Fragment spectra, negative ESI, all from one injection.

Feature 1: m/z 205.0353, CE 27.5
strong (>30%): 125.024 [C6H5O3- (loss of CH4O4)] 111.009 [C5H3O3- (loss of C2H6O4)] 59.014 [C2H3O2-] 101.024 [C4H5O3-] 71.014 [C3H3O2-] 115.004 [C4H3O4- (loss of C3H6O3)] 145.014 [C5H5O5- (loss of C2H4O2)] 87.009 [C3H3O3-] 205.035 [C7H9O7- precursor] 99.045 [C5H7O2-] 72.993 [C2HO3-]
medium (5-30%): 99.009 [C4H3O3-] 187.025 [C7H7O6- (loss of H2O)] 73.029 [C3H5O2-] 143.035 [C6H7O4- (loss of CH2O3)] 115.040 [C5H7O3- (loss of C2H2O4)] 75.009 [C2H3O3-] 85.030 [C4H5O2-] 81.035 [C5H5O-] 122.037 145.050 154.999
Assignment: Ion formula C7H9O7-; adduct and structure open. (p = 1.00).

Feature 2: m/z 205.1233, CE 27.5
strong (>30%): 205.123 [C13H17O2- precursor] 175.113 [C12H15O- (loss of CH2O)] 163.113 [C11H15O- (loss of C2H2O)] 187.113 [C13H15O- (loss of H2O)]
medium (5-30%): 121.066 [C8H9O- (loss of C5H8O)] 161.097 [C11H13O- (loss of C2H4O)] 147.082 [C10H11O- (loss of C3H6O)] 160.089 [C11H12O-•] 106.043 [C7H6O-•] 149.097 [C10H13O- (loss of C3H4O)] 190.100 177.128 [C12H17O- (loss of CO)] 83.050 [C5H7O-] 171.081 [C12H11O- (loss of CH6O)] 57.034 [C3H5O-]
weak (<5%): 85.030 [C4H5O2-] 145.066 [C10H9O- (loss of C3H8O)] 149.061 [C9H9O2- (loss of C4H8)] 123.081 [C8H11O- (loss of C5H6O)] 176.116 59.014 131.050
Assignment: Ion formula C13H17O2-; adduct and structure open. (p = 1.00).

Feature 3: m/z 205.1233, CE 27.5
strong (>30%): 205.123 [C13H17O2- precursor] 175.113 [C12H15O- (loss of CH2O)] 163.113 [C11H15O- (loss of C2H2O)] 187.113 [C13H15O- (loss of H2O)]
medium (5-30%): 121.066 [C8H9O- (loss of C5H8O)] 161.097 [C11H13O- (loss of C2H4O)] 147.082 [C10H11O- (loss of C3H6O)] 160.089 [C11H12O-•] 177.128 [C12H17O- (loss of CO)] 190.100 149.097 [C10H13O- (loss of C3H4O)] 106.042 149.061 [C9H9O2- (loss of C4H8)] 171.081 [C12H11O- (loss of CH6O)] 176.116 85.030 [C4H5O2-] 131.050 [C9H7O- (loss of C4H10O)]
weak (<5%): 83.050 [C5H7O-] 115.004 57.034 [C3H5O-] 107.050 [C7H7O- (loss of C6H10O)] 125.024
Assignment: Ion formula C13H17O2-; adduct and structure open. (p = 1.00).

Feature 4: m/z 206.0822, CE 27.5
strong (>30%): 164.072 [C9H10NO2- (loss of C2H2O)] 147.045 [C9H7O2- (*C(Cc1ccccc1)C(=O)O)] 206.082 [C11H12NO3- precursor] 58.030 [C2H4NO-]
medium (5-30%): 91.055 [C7H7- (*Cc1ccccc1)] 70.030 [C3H4NO-] 72.009 [C2H2NO2-] 165.075
weak (<5%): 71.092 103.056 162.092 [C10H12NO- (loss of CO2)] 148.049 71.089
Assignment: C11H13NO3, seen as [M-H]-. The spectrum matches N-acetylphenylalanine, c1(CC(NC(C)=O)C(=O)O)ccccc1 (MSI level 2). Belongs to Carboxylic acids and derivatives. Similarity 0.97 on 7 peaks.

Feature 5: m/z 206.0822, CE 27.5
strong (>30%): 164.072 [C9H10NO2- (loss of C2H2O)] 147.045 [C9H7O2- (*C(Cc1ccccc1)C(=O)O)] 58.030 [C2H4NO-] 206.082 [C11H12NO3- precursor]
medium (5-30%): 70.030 [C3H4NO-] 91.055 [C7H7- (*Cc1ccccc1)] 72.009 [C2H2NO2-]
weak (<5%): 165.075 162.093 [C10H12NO- (loss of CO2)] 135.045 177.019 148.049 59.014 71.014 103.055 191.033 111.009
Assignment: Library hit: N-acetylphenylalanine; C11H13NO3; [M-H]-; CC(=O)NC(Cc1ccccc1)C(=O)O. Compound class: Organic acids and derivatives / Carboxylic acids and derivatives. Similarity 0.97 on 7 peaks.

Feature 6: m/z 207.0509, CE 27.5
strong (>30%): 72.993 [C2HO3-] 71.014 [C3H3O2-]
medium (5-30%): 85.030 [C4H5O2-] 59.014 [C2H3O2-] 113.024 [C5H5O3- (loss of C2H6O4)] 95.014 [C5H3O2-] 189.040 [C7H9O6- (loss of H2O)] 89.024 [C3H5O3-] 207.051 [C7H11O7- precursor] 55.019 [C3H3O-] 83.014 [C4H3O2-] 133.014 [C4H5O5- (loss of C3H6O2)] 171.030 [C7H7O5- (loss of 2 H2O)] 117.019 [C4H5O4- (loss of C3H6O3)] 73.029 [C3H5O2-] 99.009 [C4H3O3-] 69.035 [C4H5O-] 129.019 [C5H5O4- (loss of C2H6O3)]
weak (<5%): 75.009 [C2H3O3-] 101.025 [C4H5O3-] 131.035 [C5H7O4- (loss of C2H4O3)] 58.006
Assignment: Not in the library, but it fragments like 2,3,4,5-tetrahydroxy-6-oxohexanoic acid (O=CC(O)C(O)C(O)C(O)C(=O)O) offset by +14.0157 = +CH2. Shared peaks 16, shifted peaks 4. Ion C7H11O7-, neutral C7H12O7. Probably one more CH2 (methylated form or homolog); the site is not known. The scaffold is a hypothesis. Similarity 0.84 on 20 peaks.

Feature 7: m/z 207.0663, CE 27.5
strong (>30%): 207.066 [C11H11O4- precursor]
medium (5-30%): 177.019 [C9H5O4- (loss of C2H6)] 151.004 192.043 [C10H8O4-•] 61.988 107.014
weak (<5%): 151.040 [C8H7O3- (loss of C3H4O)] 94.030 63.024 [C5H3-] 65.003 [C4HO-] 83.014 [C4H3O2-] 163.077 [C10H11O2- (loss of CO2)] 59.014 [C2H3O2-] 123.045 [C7H7O2- (loss of C4H4O2)] 163.040 [C9H7O3- (loss of C2H4O)] 121.066 [C8H9O- (loss of C3H2O3)] 149.024 [C8H5O3- (loss of C3H6O)] 91.019 81.034 [C5H5O-] 93.034 [C6H5O-] 107.050 [C7H7O-] 163.004
Assignment: Ion formula C11H11O4-; adduct and structure open. (p = 1.00).

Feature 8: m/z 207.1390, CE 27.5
strong (>30%): 57.034 [C3H5O-] 207.139 [C13H19O2- precursor] 137.097 [C9H13O- (loss of C4H6O)]
medium (5-30%): 163.113 [C11H15O- (loss of C2H4O)] 165.128 [C11H17O- (loss of C2H2O)] 123.082 [C8H11O- (loss of C5H8O)] 192.079 149.097 [C10H13O- (loss of C3H6O)] 151.113 [C10H15O- (loss of C3H4O)] 192.043 83.050 [C5H7O-]
weak (<5%): 177.019 189.129 [C13H17O- (loss of H2O)] 111.081 121.066 189.092 164.084 179.107 95.050 97.066 163.076 88.040
Assignment: Ion formula C13H19O2-; adduct and structure open. (p = 1.00).

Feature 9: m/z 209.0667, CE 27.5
strong (>30%): 209.066 [C7H13O7- precursor] 85.030 [C4H5O2-] 129.019 [C5H5O4- (loss of C2H8O3)] 80.917 57.035 [C3H5O-] 87.009 [C3H3O3-]
medium (5-30%): 59.014 [C2H3O2-] 71.014 [C3H3O2-] 78.919 159.030 [C6H7O5- (loss of CH6O2)] 96.960 75.009 [C2H3O3-] 84.022 83.014 [C4H3O2-] 111.009 [C5H3O3- (loss of C2H10O4)] 89.024 [C3H5O3-] 80.965 142.999 [C5H3O5- (loss of C2H10O2)] 141.019 [C6H5O4- (loss of CH8O3)]
weak (<5%): 101.024 [C4H5O3-] 99.009 [C4H3O3-] 121.029
Assignment: Likely formula C7H14O7 ([M-H]-, ion C7H13O7-). (p = 0.96).
Structure candidates for C7H14O7 [M-H]-, most likely first: 2,4,5,6-tetrahydroxy-3-methoxyhexanoic acid, COC(C(O)C(=O)O)C(O)C(O)CO (in silico): 12%; COC(CO)C(O)C(O)C(O)C(=O)O (in silico): 3%; none of these: 85%

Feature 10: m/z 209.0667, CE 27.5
strong (>30%): 209.066 [C7H13O7- precursor] 85.030 [C4H5O2-] 129.019 [C5H5O4- (loss of C2H8O3)] 87.009 [C3H3O3-]
medium (5-30%): 57.035 [C3H5O-] 142.999 [C5H3O5- (loss of C2H10O2)] 59.014 [C2H3O2-] 75.009 [C2H3O3-] 71.014 [C3H3O2-] 159.030 [C6H7O5- (loss of CH6O2)] 111.009 [C5H3O3- (loss of C2H10O4)] 84.022 99.009 [C4H3O3-] 89.024 [C3H5O3-] 83.014 [C4H3O2-] 141.019 [C6H5O4- (loss of CH8O3)] 112.987 [C4HO4- (loss of C3H12O3)]
weak (<5%): 97.029 [C5H5O2-] 101.024 [C4H5O3-] 55.019 [C3H3O-] 173.009 80.917
Assignment: Likely formula C7H14O7 ([M-H]-, ion C7H13O7-). (p = 0.97).
Structure candidates for C7H14O7 [M-H]-, most likely first: 2,4,5,6-tetrahydroxy-3-methoxyhexanoic acid, COC(C(O)C(=O)O)C(O)C(O)CO (in silico): 12%; COC(CO)C(O)C(O)C(O)C(=O)O (in silico): 3%; none of these: 85%

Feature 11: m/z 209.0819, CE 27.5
strong (>30%): 209.082 [C11H13O4- precursor] 165.092 [C10H13O2- (loss of CO2)] 121.030 [C7H5O2- (loss of C4H8O2)] 61.988
medium (5-30%): 81.035 [C5H5O-] 125.061 [C7H9O2- (loss of C4H4O2)] 123.082 [C8H11O- (loss of C3H2O3)] 125.024 [C6H5O3- (loss of C5H8O)]
weak (<5%): 59.014 [C2H3O2-] 65.003 [C4HO-] 124.040 166.095 151.004 191.071 99.082 83.014 101.061 94.030 136.053 57.034 92.998 93.035
Assignment: Ion formula C11H13O4-; adduct and structure open. Likely class: Organooxygen compounds. (p = 1.00).

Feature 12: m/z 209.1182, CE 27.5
strong (>30%): 121.030 [C7H5O2- (loss of C5H12O)] 209.118 [C12H17O3- precursor] 61.988
medium (5-30%): 181.123 [C11H17O2- (loss of CO)] 151.113 [C10H15O- (loss of C2H2O2)] 165.128 [C11H17O- (loss of CO2)] 71.014 [C3H3O2-] 191.107 [C12H15O2- (loss of H2O)] 124.041 163.113 [C11H15O- (loss of CH2O2)] 92.998
weak (<5%): 65.003 [C4HO-] 164.983 136.988 122.033 125.098 [C8H13O- (loss of C4H4O2)] 94.030 83.014 57.034 70.095 83.050 93.034
Assignment: Ion formula C12H17O3-; adduct and structure open. (p = 1.00).

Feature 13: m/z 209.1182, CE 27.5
strong (>30%): 121.030 [C7H5O2- (loss of C5H12O)] 61.988 209.118 [C12H17O3- precursor]
medium (5-30%): 83.014 [C4H3O2-] 125.097 [C8H13O- (loss of C4H4O2)] 163.113 [C11H15O- (loss of CH2O2)] 191.108 [C12H15O2- (loss of H2O)] 165.128 [C11H17O- (loss of CO2)] 124.041
weak (<5%): 97.066 [C6H9O-] 181.124 [C11H17O2- (loss of CO)] 81.034 164.982 92.998 71.014 94.030 151.113 83.050 93.035 122.033 59.014 136.988
Assignment: Ion formula C12H17O3-; adduct and structure open. (p = 1.00).

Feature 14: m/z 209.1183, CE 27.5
strong (>30%): 59.014 [C2H3O2- acetate or sugar cross-ring ion]
medium (5-30%): 209.118 [C12H17O3- precursor] 121.030
weak (<5%): 109.066 [C7H9O-] 57.035 [C3H5O-] 165.128 [C11H17O- (loss of CO2)] 97.066 [C6H9O-] 81.035 60.017
Assignment: C12H18O3, seen as [M-H]-. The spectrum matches Jasmonic acid, CCC=CCC1C(=O)CCC1CC(=O)O (MSI level 2). (Lipids and lipid-like molecules / Fatty Acyls). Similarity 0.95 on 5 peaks.

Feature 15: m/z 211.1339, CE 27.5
strong (>30%): 153.092 [C9H13O2- (loss of C3H6O)] 193.123 [C12H17O2- (loss of H2O)] 137.097 [C9H13O- (loss of C3H6O2)] 211.134 [C12H19O3- precursor] 138.069 [C8H10O2-•]
medium (5-30%): 123.082 [C8H11O- (loss of C4H8O2)] 163.113 [C11H15O- (loss of CH4O2)] 183.139 [C11H19O2- (loss of CO)] 57.034 [C3H5O-] 194.127 165.128 [C11H17O- (loss of CH2O2)] 175.113 [C12H15O- (loss of 2 H2O)]
weak (<5%): 97.030 [C5H5O2-] 121.066 [C8H9O- (loss of C4H10O2)] 95.050 [C6H7O-] 150.068 138.101 97.066 154.096 178.100 109.066 135.081
Assignment: Ion formula C12H19O3-; adduct and structure open. (p = 1.00).

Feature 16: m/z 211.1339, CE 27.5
strong (>30%): 193.123 [C12H17O2- (loss of H2O)] 137.097 [C9H13O- (loss of C3H6O2)] 153.092 [C9H13O2- (loss of C3H6O)] 211.134 [C12H19O3- precursor]
medium (5-30%): 123.082 [C8H11O- (loss of C4H8O2)] 138.069 [C8H10O2-•] 163.113 [C11H15O- (loss of CH4O2)] 183.139 [C11H19O2- (loss of CO)] 165.128 [C11H17O- (loss of CH2O2)]
weak (<5%): 194.126 175.113 [C12H15O- (loss of 2 H2O)] 57.035 [C3H5O-] 97.066 121.066 178.100 138.101 150.068 109.066 87.045 97.029 107.050 113.098
Assignment: Ion formula C12H19O3-; adduct and structure open. (p = 1.00).

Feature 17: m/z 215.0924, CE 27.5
strong (>30%): 59.014 [C2H3O2-]
medium (5-30%): 171.103 [C9H15O3- (loss of CO2)] 215.092 [C10H15O5- precursor] 111.082 [C7H11O-] 153.092 [C9H13O2- (loss of CH2O3)]
weak (<5%): 155.071 197.082 60.993
Assignment: Likely formula C10H16O5 ([M-H]-, ion C10H15O5-). (p = 0.98).

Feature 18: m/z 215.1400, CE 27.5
strong (>30%): 215.140 [C10H19N2O3- precursor] 197.129 [C10H17N2O2- (loss of H2O)]
medium (5-30%): 84.045 [C4H6NO-] 128.035 [C5H6NO3- (loss of C5H13N)] 171.150 [C9H19N2O- (loss of CO2)] 82.030 [C4H4NO-] 74.025 [C2H4NO2-] 141.103 [C7H13N2O- (loss of C3H6O2)] 169.135 [C9H17N2O- (loss of CH2O2)] 167.119 [C9H15N2O- (loss of CH4O2)]
weak (<5%): 86.025 [C3H4NO2-] 128.108 [C7H14NO- (loss of C3H5NO2)] 72.009 198.132 127.051 82.066 59.014 116.035 154.124 144.009 195.114 101.072
Assignment: Ion formula C10H19N2O3-; adduct and structure open. Likely class: Carboxylic acids and derivatives. (p = 1.00).

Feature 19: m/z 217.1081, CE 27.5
strong (>30%): 157.087 [C8H13O3- (loss of C2H4O2)] 155.108 [C9H15O2- (loss of CH2O3)] 217.107 [C10H17O5- precursor]
medium (5-30%): 59.014 [C2H3O2-] 199.097 [C10H15O4- (loss of H2O)]
weak (<5%): 96.960 113.098 158.091 111.082 139.076 137.097 57.035 156.111 175.112
Assignment: Ion formula C10H17O5-; adduct and structure open. (p = 1.00).

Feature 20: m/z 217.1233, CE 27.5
strong (>30%): 217.123 [C14H17O2- precursor] 57.034 [C3H5O-]
medium (5-30%): 175.113 [C12H15O- (loss of C2H2O)] 201.092 [C13H13O2- (loss of CH4)] 173.097 [C12H13O- (loss of C2H4O)] 202.099 [C13H14O2-•]
weak (<5%): 133.066 [C9H9O- (loss of C5H8O)] 159.082 [C11H11O- (loss of C3H6O)] 215.107 91.055 [C7H7-] 144.058 59.014 [C2H3O2-] 199.113 [C14H15O- (loss of H2O)] 135.081 [C9H11O- (loss of C5H6O)] 176.116 157.068 160.089 157.103 [C12H13- (loss of C2H4O2)] 161.060 175.040 70.934 155.046
Assignment: Ion formula C14H17O2-; adduct and structure open. (p = 0.99).

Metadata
Source given for the study: Calliandra haematocephala
Instrument: Q Exactive
Project: Reference metabolome of Calliandra haematocephala, several tissues, redundant spectra removed
